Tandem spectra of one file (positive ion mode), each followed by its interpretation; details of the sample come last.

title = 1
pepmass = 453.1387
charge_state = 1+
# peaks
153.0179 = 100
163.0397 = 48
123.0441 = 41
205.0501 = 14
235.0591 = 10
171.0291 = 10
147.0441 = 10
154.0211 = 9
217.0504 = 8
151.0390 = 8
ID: C21H25O11+; most likely C21H24O11 as [M+H]+. No structure assigned. Class: Flavonoids. Retention time: 4.1 min.
Peak formulas, by exact mass: 235.0591 C12H11O5+; 205.0501 C11H9O4+; 171.0291 C7H7O5+; 163.0397 C9H7O3+; 153.0179 C7H5O4+; 151.0390 C8H7O3+; 147.0441 C9H7O2+; 123.0441 C7H7O2+

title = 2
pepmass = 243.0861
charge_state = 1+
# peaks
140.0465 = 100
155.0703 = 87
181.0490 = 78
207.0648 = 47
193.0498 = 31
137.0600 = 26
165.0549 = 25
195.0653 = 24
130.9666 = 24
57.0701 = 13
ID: C11H15O6+; most likely C11H14O6 as [M+H]+. No structure assigned. Class: Organooxygen compounds. Retention time: 4.1 min.
Possible structures for C11H14O6 [M+H]+ (probability): 2,3-dihydroxy-1-(4-hydroxy-3,5-dimethoxyphenyl)propan-1-one, COc1cc(C(=O)C(O)CO)cc(OC)c1O: 0.48; methyl 2-hydroxy-2-(4-hydroxy-3,5-dimethoxyphenyl)acetate, COC(=O)C(O)c1cc(OC)c(O)c(OC)c1: 0.04; something else: 0.48
Peak formulas, by exact mass: 207.0648 C11H11O4+ loss of 2 H2O; 195.0653 C10H11O4+ loss of CH4O2; 193.0498 C10H9O4+ loss of CH6O2; 181.0490 C9H9O4+ loss of C2H6O2; 165.0549 C9H9O3+ loss of C2H6O3; 155.0703 C8H11O3+ loss of C3H4O3; 140.0465 C7H8O3+•; 137.0600 C8H9O2+; 57.0701 C4H9+

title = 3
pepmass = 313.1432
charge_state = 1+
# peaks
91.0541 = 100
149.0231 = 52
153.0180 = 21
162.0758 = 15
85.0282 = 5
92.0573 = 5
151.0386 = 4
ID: Ion formula C19H21O4+; adduct and structure open. Class: Benzene and substituted derivatives. Retention time: 4.1 min.
Peak formulas, by exact mass: 153.0180 C7H5O4+; 151.0386 C8H7O3+; 149.0231 C8H5O3+; 91.0541 C7H7+; 85.0282 C4H5O2+

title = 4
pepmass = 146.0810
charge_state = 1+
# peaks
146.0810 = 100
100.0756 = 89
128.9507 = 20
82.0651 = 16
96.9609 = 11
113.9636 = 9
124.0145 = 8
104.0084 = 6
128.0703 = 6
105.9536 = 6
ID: C6H12NO3+; most likely C6H11NO3 as [M+H]+. No structure assigned. Class: Carboxylic acids and derivatives. Retention time: 4.1 min.
Peak formulas, by exact mass: 146.0810 C6H12NO3+ (precursor); 128.0703 C6H10NO2+ loss of H2O; 100.0756 C5H10NO+ loss of CH2O2; 82.0651 C5H8N+ loss of CH2O2 + H2O

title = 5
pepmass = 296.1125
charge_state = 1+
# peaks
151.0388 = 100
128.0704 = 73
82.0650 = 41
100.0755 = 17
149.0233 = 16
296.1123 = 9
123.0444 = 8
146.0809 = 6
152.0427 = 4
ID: Ion formula C14H18NO6+; adduct and structure open. Retention time: 4.2 min.
Peak formulas, by exact mass: 296.1123 C14H18NO6+ (precursor); 151.0388 C8H7O3+; 149.0233 C8H5O3+; 146.0809 C6H12NO3+; 128.0704 C6H10NO2+; 123.0444 C7H7O2+; 100.0755 C5H10NO+; 82.0650 C5H8N+

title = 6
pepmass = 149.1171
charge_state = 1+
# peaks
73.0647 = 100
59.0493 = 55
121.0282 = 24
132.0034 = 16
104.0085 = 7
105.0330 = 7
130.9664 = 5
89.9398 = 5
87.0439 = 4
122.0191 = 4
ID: C7H17O3+; most likely C7H16O3 as [M+H]+. No structure assigned. Class: Organooxygen compounds. Retention time: 4.2 min.
Peak formulas, by exact mass: 87.0439 C4H7O2+ loss of C3H10O; 73.0647 C4H9O+ loss of C3H8O2; 59.0493 C3H7O+ loss of C4H10O2

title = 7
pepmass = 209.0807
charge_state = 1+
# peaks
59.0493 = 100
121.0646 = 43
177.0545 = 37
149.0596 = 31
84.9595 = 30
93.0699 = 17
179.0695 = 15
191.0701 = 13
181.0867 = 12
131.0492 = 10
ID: Ion formula C11H13O4+; adduct and structure open. Retention time: 4.2 min.
Peak formulas, by exact mass: 191.0701 C11H11O3+ loss of H2O; 179.0695 C10H11O3+ loss of CH2O; 177.0545 C10H9O3+ loss of CH4O; 149.0596 C9H9O2+ loss of C2H4O2; 131.0492 C9H7O+ loss of C2H6O3; 121.0646 C8H9O+ loss of C3H4O3; 93.0699 C7H9+; 59.0493 C3H7O+

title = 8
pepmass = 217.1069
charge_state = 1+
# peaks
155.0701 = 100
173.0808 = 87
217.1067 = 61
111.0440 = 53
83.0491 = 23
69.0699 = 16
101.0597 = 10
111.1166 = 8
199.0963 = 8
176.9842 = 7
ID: Ion formula C10H17O5+; adduct and structure open. Retention time: 4.3 min.
Peak formulas, by exact mass: 217.1067 C10H17O5+ (precursor); 199.0963 C10H15O4+ loss of H2O; 173.0808 C8H13O4+ loss of C2H4O; 155.0701 C8H11O3+ loss of C2H6O2; 111.1166 C8H15+; 111.0440 C6H7O2+; 101.0597 C5H9O2+; 83.0491 C5H7O+; 69.0699 C5H9+

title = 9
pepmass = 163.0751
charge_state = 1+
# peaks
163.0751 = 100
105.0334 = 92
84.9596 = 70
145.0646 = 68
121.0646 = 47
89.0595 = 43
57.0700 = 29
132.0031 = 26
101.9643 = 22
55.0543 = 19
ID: Ion formula C10H11O2+; adduct and structure open. Retention time: 4.3 min.
Peak formulas, by exact mass: 163.0751 C10H11O2+ (precursor); 145.0646 C10H9O+ loss of H2O; 121.0646 C8H9O+ loss of C2H2O; 105.0334 C7H5O+ loss of C3H6O; 55.0543 C4H7+

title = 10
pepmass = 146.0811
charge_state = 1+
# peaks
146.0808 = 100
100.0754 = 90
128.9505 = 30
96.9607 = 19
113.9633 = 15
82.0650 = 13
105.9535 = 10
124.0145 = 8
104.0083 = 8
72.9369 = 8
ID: C6H12NO3+; most likely C6H11NO3 as [M+H]+. No structure assigned. Class: Carboxylic acids and derivatives. Retention time: 4.3 min.
Peak formulas, by exact mass: 146.0808 C6H12NO3+ (precursor); 100.0754 C5H10NO+ loss of CH2O2; 82.0650 C5H8N+ loss of CH2O2 + H2O

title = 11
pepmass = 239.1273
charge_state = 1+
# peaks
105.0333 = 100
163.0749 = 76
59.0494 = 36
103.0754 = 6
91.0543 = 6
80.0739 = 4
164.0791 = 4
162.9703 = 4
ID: C13H19O4+; most likely C13H18O4 as [M+H]+. No structure assigned. Retention time: 4.4 min.
Possible structures for C13H18O4 [M+H]+ (probability): 2-[2-(2-methoxyethoxy)ethoxy]-1-phenylethanone, COCCOCCOCC(=O)c1ccccc1: 0.14; 1-(2-hydroxypropoxy)propan-2-yl benzoate, CC(O)COCC(C)OC(=O)c1ccccc1: 0.09; something else: 0.77
Peak formulas, by exact mass: 163.0749 C10H11O2+ loss of C3H8O2; 105.0333 C7H5O+; 103.0754 C5H11O2+; 91.0543 C7H7+; 59.0494 C3H7O+

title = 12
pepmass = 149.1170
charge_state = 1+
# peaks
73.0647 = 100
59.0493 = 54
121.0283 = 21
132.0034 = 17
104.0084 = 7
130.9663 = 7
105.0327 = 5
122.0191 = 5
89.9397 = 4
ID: C7H17O3+; most likely C7H16O3 as [M+H]+. No structure assigned. Class: Organooxygen compounds. Retention time: 4.4 min.
Peak formulas, by exact mass: 73.0647 C4H9O+ loss of C3H8O2; 59.0493 C3H7O+ loss of C4H10O2

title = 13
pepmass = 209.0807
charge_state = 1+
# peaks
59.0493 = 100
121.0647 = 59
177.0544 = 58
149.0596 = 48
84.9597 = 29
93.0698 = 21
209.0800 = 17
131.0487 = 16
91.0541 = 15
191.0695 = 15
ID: Ion formula C11H13O4+; adduct and structure open. Retention time: 4.4 min.
Peak formulas, by exact mass: 209.0800 C11H13O4+ (precursor); 191.0695 C11H11O3+ loss of H2O; 177.0544 C10H9O3+ loss of CH4O; 149.0596 C9H9O2+ loss of C2H4O2; 131.0487 C9H7O+ loss of C2H6O3; 121.0647 C8H9O+ loss of C3H4O3; 93.0698 C7H9+; 91.0541 C7H7+; 59.0493 C3H7O+

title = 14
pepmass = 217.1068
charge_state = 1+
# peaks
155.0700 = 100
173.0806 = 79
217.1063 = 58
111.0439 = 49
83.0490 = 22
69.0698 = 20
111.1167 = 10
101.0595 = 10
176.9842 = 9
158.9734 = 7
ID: Ion formula C10H17O5+; adduct and structure open. Retention time: 4.4 min.
Peak formulas, by exact mass: 217.1063 C10H17O5+ (precursor); 173.0806 C8H13O4+ loss of C2H4O; 155.0700 C8H11O3+ loss of C2H6O2; 111.1167 C8H15+; 111.0439 C6H7O2+; 101.0595 C5H9O2+; 83.0490 C5H7O+; 69.0698 C5H9+

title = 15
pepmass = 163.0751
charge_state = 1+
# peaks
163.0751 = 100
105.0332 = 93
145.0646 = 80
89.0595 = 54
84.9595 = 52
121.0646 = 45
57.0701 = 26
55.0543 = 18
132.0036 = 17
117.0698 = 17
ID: Ion formula C10H11O2+; adduct and structure open. Retention time: 4.5 min.
Peak formulas, by exact mass: 163.0751 C10H11O2+ (precursor); 145.0646 C10H9O+ loss of H2O; 121.0646 C8H9O+ loss of C2H2O; 117.0698 C9H9+ loss of CH2O2; 105.0332 C7H5O+ loss of C3H6O; 55.0543 C4H7+

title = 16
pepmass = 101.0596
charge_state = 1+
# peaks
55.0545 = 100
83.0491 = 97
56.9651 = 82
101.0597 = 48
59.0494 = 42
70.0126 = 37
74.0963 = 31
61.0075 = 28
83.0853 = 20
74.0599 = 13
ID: C5H9O2+; most likely C5H8O2 as [M+H]+. No structure assigned. Retention time: 4.5 min.
Possible structures for C5H8O2 [M+H]+ (probability): Acetylacetone, CC(=O)CC(C)=O: 0.25; 4-Oxopentanal, CC(=O)CCC=O: 0.11; Glutaraldehyde, O=CCCCC=O: 0.07; 5-valerolactone, O=C1CCCCO1: 0.06; something else: 0.51
Peak formulas, by exact mass: 101.0597 C5H9O2+ (precursor); 83.0491 C5H7O+ loss of H2O; 59.0494 C3H7O+ loss of C2H2O; 55.0545 C4H7+ loss of CH2O2

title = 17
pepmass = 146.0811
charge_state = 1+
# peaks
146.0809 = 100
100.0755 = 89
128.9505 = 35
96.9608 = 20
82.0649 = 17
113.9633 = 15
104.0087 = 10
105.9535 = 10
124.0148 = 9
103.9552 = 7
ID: C6H12NO3+; most likely C6H11NO3 as [M+H]+. No structure assigned. Class: Carboxylic acids and derivatives. Retention time: 4.5 min.
Peak formulas, by exact mass: 146.0809 C6H12NO3+ (precursor); 100.0755 C5H10NO+ loss of CH2O2; 82.0649 C5H8N+ loss of CH2O2 + H2O

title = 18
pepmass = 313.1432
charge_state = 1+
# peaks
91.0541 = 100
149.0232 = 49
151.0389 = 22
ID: [M+H]+ of C19H20O4: Benzyl butyl phthalate, CCCCOC(=O)c1ccccc1C(=O)OCc1ccccc1, or an isomer much like it. Class: Benzene and substituted derivatives. Retention time: 4.5 min.
Possible structures for C19H20O4 [M+H]+ (probability): Benzyl butyl phthalate, CCCCOC(=O)c1ccccc1C(=O)OCc1ccccc1: 0.47; something else: 0.53
Peak formulas, by exact mass: 151.0389 C8H7O3+; 149.0232 C8H5O3+; 91.0541 C7H7+

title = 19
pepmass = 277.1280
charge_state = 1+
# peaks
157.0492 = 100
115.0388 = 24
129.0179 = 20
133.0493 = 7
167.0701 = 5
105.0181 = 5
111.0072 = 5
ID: Putatively Triethyl citrate (C12H20O7, [M+H]+): CCOC(=O)CC(O)(CC(=O)OCC)C(=O)OCC. Class: Organic acids and derivatives / Carboxylic acids and derivatives. Retention time: 4.5 min.
Peak formulas, by exact mass: 157.0492 C7H9O4+; 133.0493 C5H9O4+; 129.0179 C5H5O4+; 115.0388 C5H7O3+; 111.0072 C5H3O3+; 105.0181 C3H5O4+

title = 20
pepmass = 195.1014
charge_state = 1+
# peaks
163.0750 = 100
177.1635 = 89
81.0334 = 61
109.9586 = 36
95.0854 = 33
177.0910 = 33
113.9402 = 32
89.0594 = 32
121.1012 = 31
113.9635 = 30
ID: C11H15O3+; most likely C11H14O3 as [M+H]+. No structure assigned. Retention time: 4.5 min.
Peak formulas, by exact mass: 177.0910 C11H13O2+ loss of H2O; 163.0750 C10H11O2+ loss of CH4O; 121.1012 C9H13+ loss of C2H2O3; 95.0854 C7H11+; 81.0334 C5H5O+

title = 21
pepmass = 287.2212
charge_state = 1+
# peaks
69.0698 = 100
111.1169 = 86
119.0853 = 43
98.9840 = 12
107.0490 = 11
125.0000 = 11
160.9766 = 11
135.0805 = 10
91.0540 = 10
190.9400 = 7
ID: [M+H]+ of C16H30O4: 2,2,4-Trimethyl-1,3-pentadienol diisobutyrate, CC(C)C(=O)OCC(C)(C)C(OC(=O)C(C)C)C(C)C. Class: Carboxylic acids and derivatives. Retention time: 4.5 min.
Possible structures for C16H30O4 [M+H]+ (probability): 2,2,4-Trimethyl-1,3-pentadienol diisobutyrate, CC(C)C(=O)OCC(C)(C)C(OC(=O)C(C)C)C(C)C: 0.94; something else: 0.06
Peak formulas, by exact mass: 135.0805 C9H11O+; 119.0853 C9H11+; 111.1169 C8H15+; 107.0490 C7H7O+; 91.0540 C7H7+; 69.0698 C5H9+

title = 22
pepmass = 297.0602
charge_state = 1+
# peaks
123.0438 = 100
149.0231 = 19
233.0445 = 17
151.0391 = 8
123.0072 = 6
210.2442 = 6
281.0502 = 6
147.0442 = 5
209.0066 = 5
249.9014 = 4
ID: Ion formula C13H13O8+; adduct and structure open. Retention time: 4.5 min.
Peak formulas, by exact mass: 233.0445 C12H9O5+ loss of CH2O2 + H2O; 151.0391 C8H7O3+; 149.0231 C8H5O3+; 147.0442 C9H7O2+; 123.0438 C7H7O2+

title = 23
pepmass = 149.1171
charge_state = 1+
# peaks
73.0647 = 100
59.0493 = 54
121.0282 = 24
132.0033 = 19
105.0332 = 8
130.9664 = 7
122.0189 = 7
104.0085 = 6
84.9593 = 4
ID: C7H17O3+; most likely C7H16O3 as [M+H]+. No structure assigned. Class: Organooxygen compounds. Retention time: 4.6 min.
Peak formulas, by exact mass: 73.0647 C4H9O+ loss of C3H8O2; 59.0493 C3H7O+ loss of C4H10O2

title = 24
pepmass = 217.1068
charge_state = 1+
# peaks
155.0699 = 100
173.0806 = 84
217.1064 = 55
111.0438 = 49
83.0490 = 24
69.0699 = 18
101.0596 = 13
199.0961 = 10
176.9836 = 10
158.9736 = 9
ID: Ion formula C10H17O5+; adduct and structure open. Retention time: 4.6 min.
Peak formulas, by exact mass: 217.1064 C10H17O5+ (precursor); 199.0961 C10H15O4+ loss of H2O; 173.0806 C8H13O4+ loss of C2H4O; 155.0699 C8H11O3+ loss of C2H6O2; 111.0438 C6H7O2+; 101.0596 C5H9O2+; 83.0490 C5H7O+; 69.0699 C5H9+

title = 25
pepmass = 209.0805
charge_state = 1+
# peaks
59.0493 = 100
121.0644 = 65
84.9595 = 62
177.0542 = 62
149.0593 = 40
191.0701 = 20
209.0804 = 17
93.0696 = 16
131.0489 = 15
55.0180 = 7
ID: Ion formula C11H13O4+; adduct and structure open. Retention time: 4.6 min.
Possible structures for C11H12O4 [M+H]+ (probability): Sinapaldehyde, COc1cc(C=CC=O)cc(OC)c1O: 0.19; Methyl ferulate, COC(=O)C=Cc1ccc(O)c(OC)c1: 0.06; something else: 0.75
Peak formulas, by exact mass: 209.0804 C11H13O4+ (precursor); 191.0701 C11H11O3+ loss of H2O; 177.0542 C10H9O3+ loss of CH4O; 149.0593 C9H9O2+ loss of C2H4O2; 131.0489 C9H7O+ loss of C2H6O3; 121.0644 C8H9O+ loss of C3H4O3; 93.0696 C7H9+; 59.0493 C3H7O+; 55.0180 C3H3O+

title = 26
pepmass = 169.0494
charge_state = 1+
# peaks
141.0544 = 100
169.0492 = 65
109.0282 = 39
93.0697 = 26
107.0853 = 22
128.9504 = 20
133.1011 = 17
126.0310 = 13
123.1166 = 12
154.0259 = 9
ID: C8H9O4+; most likely C8H8O4 as [M+H]+. No structure assigned. Retention time: 4.6 min.
Possible structures for C8H8O4 [M+H]+ (probability): 2,6-Dimethoxyquinone, COC1=CC(=O)C=C(OC)C1=O: 0.16; 2,5-Dimethoxy-1,4-benzoquinone, COC1=CC(=O)C(OC)=CC1=O: 0.10; 4,5-dimethoxycyclohexa-3,5-diene-1,2-dione, COC1=CC(=O)C(=O)C=C1OC: 0.04; 3,5-dimethoxycyclohexa-3,5-diene-1,2-dione, COC1=CC(=O)C(=O)C(OC)=C1: 0.04; something else: 0.66
Peak formulas, by exact mass: 169.0492 C8H9O4+ (precursor); 141.0544 C7H9O3+ loss of CO; 126.0310 C6H6O3+•; 109.0282 C6H5O2+ loss of C2H4O2

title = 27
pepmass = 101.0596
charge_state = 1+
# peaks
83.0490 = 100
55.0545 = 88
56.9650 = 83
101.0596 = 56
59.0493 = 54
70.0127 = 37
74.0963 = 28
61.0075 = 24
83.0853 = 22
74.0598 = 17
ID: C5H9O2+; most likely C5H8O2 as [M+H]+. No structure assigned. Retention time: 4.7 min.
Possible structures for C5H8O2 [M+H]+ (probability): Acetylacetone, CC(=O)CC(C)=O: 0.25; 4-Oxopentanal, CC(=O)CCC=O: 0.11; Glutaraldehyde, O=CCCCC=O: 0.07; 5-valerolactone, O=C1CCCCO1: 0.06; something else: 0.51
Peak formulas, by exact mass: 101.0596 C5H9O2+ (precursor); 83.0490 C5H7O+ loss of H2O; 59.0493 C3H7O+ loss of C2H2O; 55.0545 C4H7+ loss of CH2O2

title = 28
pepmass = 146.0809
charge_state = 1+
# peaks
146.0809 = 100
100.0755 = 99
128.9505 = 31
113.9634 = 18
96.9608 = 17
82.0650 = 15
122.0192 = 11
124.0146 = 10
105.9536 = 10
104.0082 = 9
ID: C6H12NO3+; most likely C6H11NO3 as [M+H]+. No structure assigned. Class: Carboxylic acids and derivatives. Retention time: 4.7 min.
Peak formulas, by exact mass: 146.0809 C6H12NO3+ (precursor); 100.0755 C5H10NO+ loss of CH2O2; 82.0650 C5H8N+ loss of CH2O2 + H2O

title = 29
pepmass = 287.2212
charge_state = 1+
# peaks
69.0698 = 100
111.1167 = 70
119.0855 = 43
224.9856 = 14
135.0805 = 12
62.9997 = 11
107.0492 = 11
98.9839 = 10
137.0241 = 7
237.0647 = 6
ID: [M+H]+ of C16H30O4: 2,2,4-Trimethyl-1,3-pentadienol diisobutyrate, CC(C)C(=O)OCC(C)(C)C(OC(=O)C(C)C)C(C)C. Class: Carboxylic acids and derivatives. Retention time: 4.7 min.
Possible structures for C16H30O4 [M+H]+ (probability): 2,2,4-Trimethyl-1,3-pentadienol diisobutyrate, CC(C)C(=O)OCC(C)(C)C(OC(=O)C(C)C)C(C)C: 0.94; something else: 0.06
Peak formulas, by exact mass: 135.0805 C9H11O+; 119.0855 C9H11+; 111.1167 C8H15+; 107.0492 C7H7O+; 69.0698 C5H9+

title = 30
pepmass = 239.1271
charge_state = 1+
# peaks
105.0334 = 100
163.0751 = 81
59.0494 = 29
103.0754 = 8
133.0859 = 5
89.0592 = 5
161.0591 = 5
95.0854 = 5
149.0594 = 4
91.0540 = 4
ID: C13H19O4+; most likely C13H18O4 as [M+H]+. No structure assigned. Retention time: 4.8 min.
Possible structures for C13H18O4 [M+H]+ (probability): 2-[2-(2-methoxyethoxy)ethoxy]-1-phenylethanone, COCCOCCOCC(=O)c1ccccc1: 0.14; 1-(2-hydroxypropoxy)propan-2-yl benzoate, CC(O)COCC(C)OC(=O)c1ccccc1: 0.09; something else: 0.77
Peak formulas, by exact mass: 163.0751 C10H11O2+ loss of C3H8O2; 161.0591 C10H9O2+ loss of C3H10O2; 149.0594 C9H9O2+ loss of C4H10O2; 133.0859 C6H13O3+; 105.0334 C7H5O+; 103.0754 C5H11O2+; 95.0854 C7H11+; 91.0540 C7H7+; 89.0592 C4H9O2+; 59.0494 C3H7O+

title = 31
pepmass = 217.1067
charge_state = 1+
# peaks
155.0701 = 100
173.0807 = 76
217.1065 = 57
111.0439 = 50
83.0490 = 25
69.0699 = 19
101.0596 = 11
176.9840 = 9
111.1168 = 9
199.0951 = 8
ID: Ion formula C10H17O5+; adduct and structure open. Retention time: 4.8 min.
Peak formulas, by exact mass: 217.1065 C10H17O5+ (precursor); 173.0807 C8H13O4+ loss of C2H4O; 155.0701 C8H11O3+ loss of C2H6O2; 111.1168 C8H15+; 111.0439 C6H7O2+; 101.0596 C5H9O2+; 83.0490 C5H7O+; 69.0699 C5H9+

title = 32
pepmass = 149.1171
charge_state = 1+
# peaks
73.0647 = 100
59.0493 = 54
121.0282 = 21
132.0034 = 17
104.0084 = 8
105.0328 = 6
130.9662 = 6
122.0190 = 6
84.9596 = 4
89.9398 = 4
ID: C7H17O3+; most likely C7H16O3 as [M+H]+. No structure assigned. Class: Organooxygen compounds. Retention time: 4.8 min.
Peak formulas, by exact mass: 73.0647 C4H9O+ loss of C3H8O2; 59.0493 C3H7O+ loss of C4H10O2

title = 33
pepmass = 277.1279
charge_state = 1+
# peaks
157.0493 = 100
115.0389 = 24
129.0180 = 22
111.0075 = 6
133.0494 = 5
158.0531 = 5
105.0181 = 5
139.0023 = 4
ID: [M+H]+, C12H20O7, O=C(CC(O)(CC(=O)OCC)C(=O)OCC)OCC, Triethyl citrate [level 2]. Belongs to Organic acids and derivatives / Carboxylic acids and derivatives. Retention time: 4.8 min.
Peak formulas, by exact mass: 157.0493 C7H9O4+; 133.0494 C5H9O4+; 129.0180 C5H5O4+; 115.0389 C5H7O3+; 111.0075 C5H3O3+; 105.0181 C3H5O4+

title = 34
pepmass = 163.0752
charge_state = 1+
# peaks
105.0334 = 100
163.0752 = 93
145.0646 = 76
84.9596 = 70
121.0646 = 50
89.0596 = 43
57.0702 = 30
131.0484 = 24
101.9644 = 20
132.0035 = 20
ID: Ion formula C10H11O2+; adduct and structure open. Possibly formed in the source. Retention time: 4.8 min.
Peak formulas, by exact mass: 163.0752 C10H11O2+ (precursor); 145.0646 C10H9O+ loss of H2O; 131.0484 C9H7O+ loss of CH4O; 121.0646 C8H9O+ loss of C2H2O; 105.0334 C7H5O+ loss of C3H6O

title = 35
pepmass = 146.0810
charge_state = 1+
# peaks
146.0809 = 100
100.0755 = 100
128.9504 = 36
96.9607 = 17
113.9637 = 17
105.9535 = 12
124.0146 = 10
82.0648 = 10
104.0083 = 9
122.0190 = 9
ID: C6H12NO3+; most likely C6H11NO3 as [M+H]+. No structure assigned. Class: Carboxylic acids and derivatives. Retention time: 4.9 min.
Peak formulas, by exact mass: 146.0809 C6H12NO3+ (precursor); 100.0755 C5H10NO+ loss of CH2O2; 82.0648 C5H8N+ loss of CH2O2 + H2O

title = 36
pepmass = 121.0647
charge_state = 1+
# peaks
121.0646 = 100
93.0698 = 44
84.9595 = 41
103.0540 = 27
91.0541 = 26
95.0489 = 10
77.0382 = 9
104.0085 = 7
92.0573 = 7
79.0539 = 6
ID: Ion formula C8H9O+; adduct and structure open. Retention time: 4.9 min.
Peak formulas, by exact mass: 121.0646 C8H9O+ (precursor); 103.0540 C8H7+ loss of H2O; 95.0489 C6H7O+ loss of C2H2; 93.0698 C7H9+ loss of CO; 91.0541 C7H7+ loss of CH2O; 79.0539 C6H7+ loss of C2H2O; 77.0382 C6H5+ loss of C2H4O

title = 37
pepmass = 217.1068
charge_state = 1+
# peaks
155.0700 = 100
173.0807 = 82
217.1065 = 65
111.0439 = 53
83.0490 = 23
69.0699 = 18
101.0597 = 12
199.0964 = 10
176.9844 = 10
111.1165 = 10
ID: Ion formula C10H17O5+; adduct and structure open. Retention time: 5.0 min.
Peak formulas, by exact mass: 217.1065 C10H17O5+ (precursor); 199.0964 C10H15O4+ loss of H2O; 173.0807 C8H13O4+ loss of C2H4O; 155.0700 C8H11O3+ loss of C2H6O2; 111.1165 C8H15+; 111.0439 C6H7O2+; 101.0597 C5H9O2+; 83.0490 C5H7O+; 69.0699 C5H9+

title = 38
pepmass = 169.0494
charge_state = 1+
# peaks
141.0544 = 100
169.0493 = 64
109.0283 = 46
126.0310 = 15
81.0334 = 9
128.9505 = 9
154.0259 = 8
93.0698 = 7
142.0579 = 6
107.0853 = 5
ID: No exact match. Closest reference: 2,3,4-Trihydroxybenzaldehyde, O=Cc1ccc(O)c(O)c1O ([M+H]+ 155.0339), shifted by +14.0157 (+CH2). That gives C8H8O4 ([M+H]+). Treat the relationship as a lead only. Retention time: 5.0 min.
Peak formulas, by exact mass: 169.0493 C8H9O4+ (precursor); 141.0544 C7H9O3+ loss of CO; 109.0283 C6H5O2+ loss of C2H4O2; 81.0334 C5H5O+ loss of C3H4O3

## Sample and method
The study covers: Aspergillaceae sp., Meruliaceae sp.
Mass spectrometer: Q Exactive Plus
Preparation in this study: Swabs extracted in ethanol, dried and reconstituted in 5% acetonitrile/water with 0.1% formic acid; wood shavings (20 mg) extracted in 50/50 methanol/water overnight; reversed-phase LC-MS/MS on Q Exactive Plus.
Material: unwetted wood shavings
Extract: 50/50 methanol/water
Project: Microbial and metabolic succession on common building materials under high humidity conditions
